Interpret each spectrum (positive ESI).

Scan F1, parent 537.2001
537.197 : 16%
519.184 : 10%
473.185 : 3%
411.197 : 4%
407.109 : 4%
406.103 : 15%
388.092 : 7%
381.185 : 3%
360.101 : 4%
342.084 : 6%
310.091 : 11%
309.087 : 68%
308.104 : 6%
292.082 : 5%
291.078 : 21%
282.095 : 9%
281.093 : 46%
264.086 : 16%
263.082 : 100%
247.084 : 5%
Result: Not annotated. Observed at 300 s.

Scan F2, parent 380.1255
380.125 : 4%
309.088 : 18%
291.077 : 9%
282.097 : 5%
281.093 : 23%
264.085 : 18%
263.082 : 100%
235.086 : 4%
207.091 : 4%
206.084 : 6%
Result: Ion C20H18N3O5+, likely [M+H]+ of C20H17N3O5; structure open. Observed at 305 s.
Candidates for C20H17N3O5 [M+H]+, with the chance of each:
  0.20 CC(NC(=O)c1cc2c([nH]c3ccccc32)c(-c2ccc(CO)o2)n1)C(=O)O (in silico)
  0.80 something else
Peak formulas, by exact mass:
  263.082: C16H11N2O2+ loss of C4H7NO3
  281.093: C16H13N2O3+ loss of C4H5NO2
  291.077: C17H11N2O3+ loss of C3H7NO2
  309.088: C17H13N2O4+ loss of C3H5NO
  380.125: precursor

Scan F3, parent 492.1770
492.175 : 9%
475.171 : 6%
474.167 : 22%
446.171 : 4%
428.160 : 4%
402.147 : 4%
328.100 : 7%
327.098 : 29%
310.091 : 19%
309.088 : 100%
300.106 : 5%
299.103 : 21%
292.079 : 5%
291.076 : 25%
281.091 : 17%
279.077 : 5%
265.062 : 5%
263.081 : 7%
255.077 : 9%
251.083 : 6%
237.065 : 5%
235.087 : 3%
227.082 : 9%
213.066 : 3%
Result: Ion C26H26N3O7+, likely [M+H]+ of C26H25N3O7; structure open. Observed at 310 s.
Peak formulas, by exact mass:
  227.082: C13H11N2O2+
  251.083: C15H11N2O2+
  255.077: C14H11N2O3+
  265.062: C15H9N2O3+
  279.077: C16H11N2O3+
  291.076: C17H11N2O3+
  299.103: C16H15N2O4+ loss of C10H11NO3
  309.088: C17H13N2O4+ loss of C9H13NO3
  327.098: C17H15N2O5+ loss of C9H11NO2
  446.171: C25H24N3O5+ loss of CH2O2
  474.167: C26H24N3O6+ loss of H2O
  492.175: precursor

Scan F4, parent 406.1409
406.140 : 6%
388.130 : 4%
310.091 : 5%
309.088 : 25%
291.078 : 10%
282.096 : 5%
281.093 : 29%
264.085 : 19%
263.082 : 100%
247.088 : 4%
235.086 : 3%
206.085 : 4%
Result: Ion C22H20N3O5+, likely [M+H]+ of C22H19N3O5; structure open. Observed at 297 s.
Candidates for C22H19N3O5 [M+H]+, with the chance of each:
  0.21 O=C(O)C1CCCN1C(=O)c1cc2c([nH]c3ccccc32)c(-c2ccc(CO)o2)n1 (in silico)
  0.79 something else
Peak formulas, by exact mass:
  263.082: C16H11N2O2+ loss of C6H9NO3
  281.093: C16H13N2O3+ loss of C6H7NO2
  291.078: C17H11N2O3+ loss of C5H9NO2
  309.088: C17H13N2O4+ loss of C5H7NO
  406.140: precursor

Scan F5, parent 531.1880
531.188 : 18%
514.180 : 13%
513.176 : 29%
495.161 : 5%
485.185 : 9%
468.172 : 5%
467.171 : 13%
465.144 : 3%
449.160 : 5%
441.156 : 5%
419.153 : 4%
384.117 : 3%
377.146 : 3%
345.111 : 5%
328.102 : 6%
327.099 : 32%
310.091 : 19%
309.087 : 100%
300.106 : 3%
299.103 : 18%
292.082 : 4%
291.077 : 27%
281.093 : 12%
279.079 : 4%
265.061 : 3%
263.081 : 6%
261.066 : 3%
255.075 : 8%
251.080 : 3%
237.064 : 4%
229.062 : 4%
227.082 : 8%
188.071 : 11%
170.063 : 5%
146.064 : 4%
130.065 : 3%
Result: Ion C28H27N4O7+, likely [M+H]+ of C28H26N4O7; structure open. Observed at 312 s.
Peak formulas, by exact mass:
  188.071: C11H10NO2+
  227.082: C13H11N2O2+
  229.062: C12H9N2O3+
  281.093: C16H13N2O3+
  291.077: C17H11N2O3+
  299.103: C16H15N2O4+
  309.087: C17H13N2O4+
  327.099: C17H15N2O5+
  441.156: C25H21N4O4+ loss of C3H6O3
  449.160: C26H25O7+ loss of C2H2N4
  467.171: C24H25N3O7+•
  485.185: C27H25N4O5+ loss of CH2O2
  531.188: precursor

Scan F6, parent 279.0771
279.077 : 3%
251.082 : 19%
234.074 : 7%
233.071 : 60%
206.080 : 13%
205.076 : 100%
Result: Ion C16H11N2O3+, likely [M+H]+ of C16H10N2O3; structure open. Observed at 308 s.
Candidates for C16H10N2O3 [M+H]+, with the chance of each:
  0.17 1-(furan-3-yl)-9H-pyrido[3,4-b]indole-3-carboxylic acid, O=C(O)c1cc2c([nH]c3ccccc32)c(-c2ccoc2)n1
  0.15 Dehydroxymethylflazine, O=C(O)c1cc2c([nH]c3ccccc32)c(-c2ccco2)n1
  0.68 something else
Peak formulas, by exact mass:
  205.076: C14H9N2+ loss of C2H2O3
  233.071: C15H9N2O+ loss of CH2O2
  251.082: C15H11N2O2+ loss of CO
  279.077: precursor

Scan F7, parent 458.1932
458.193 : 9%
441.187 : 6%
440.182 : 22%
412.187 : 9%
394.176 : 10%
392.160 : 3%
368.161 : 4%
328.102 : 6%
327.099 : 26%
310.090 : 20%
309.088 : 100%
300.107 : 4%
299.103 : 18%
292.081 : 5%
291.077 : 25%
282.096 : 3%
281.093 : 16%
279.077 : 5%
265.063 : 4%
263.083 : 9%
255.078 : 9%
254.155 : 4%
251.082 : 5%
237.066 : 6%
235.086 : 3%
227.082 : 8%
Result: Ion C23H28N3O7+, likely [M+H]+ of C23H27N3O7; structure open. Observed at 308 s.
Peak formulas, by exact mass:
  227.082: C13H11N2O2+
  237.066: C14H9N2O2+
  251.082: C15H11N2O2+
  255.078: C14H11N2O3+
  263.083: C16H11N2O2+ loss of C7H17NO5
  265.063: C15H9N2O3+ loss of C8H19NO4
  279.077: C16H11N2O3+ loss of C7H17NO4
  281.093: C16H13N2O3+ loss of C7H15NO4
  299.103: C16H15N2O4+ loss of C7H13NO3
  309.088: C17H13N2O4+ loss of C6H15NO3
  327.099: C17H15N2O5+ loss of C6H13NO2
  368.161: C20H22N3O4+ loss of C3H6O3
  394.176: C22H24N3O4+ loss of CH2O2 + H2O
  412.187: C22H26N3O5+ loss of CH2O2
  440.182: C23H26N3O6+ loss of H2O
  458.193: precursor

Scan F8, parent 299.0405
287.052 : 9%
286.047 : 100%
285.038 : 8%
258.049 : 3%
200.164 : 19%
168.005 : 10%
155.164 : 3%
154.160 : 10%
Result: No annotation. Observed at 294 s.

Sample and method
Source given for the study: food fermentation metagenome
MS platform: maXis
Preparation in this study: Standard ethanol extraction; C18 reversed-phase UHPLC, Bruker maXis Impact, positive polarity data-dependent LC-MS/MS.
Dose: 10 uL injection
Material: Miso_fermented_soybean_paste
Extract: ethanol
Food description: Organic Traditional Red Miso - Miso Master Organic - miso paste (very brown)
Method: maXis Impact, C18 RP-UHPLC, positive mode LC-MS/MS
Study: GFOP - Food - Plate4 fermented
Accession: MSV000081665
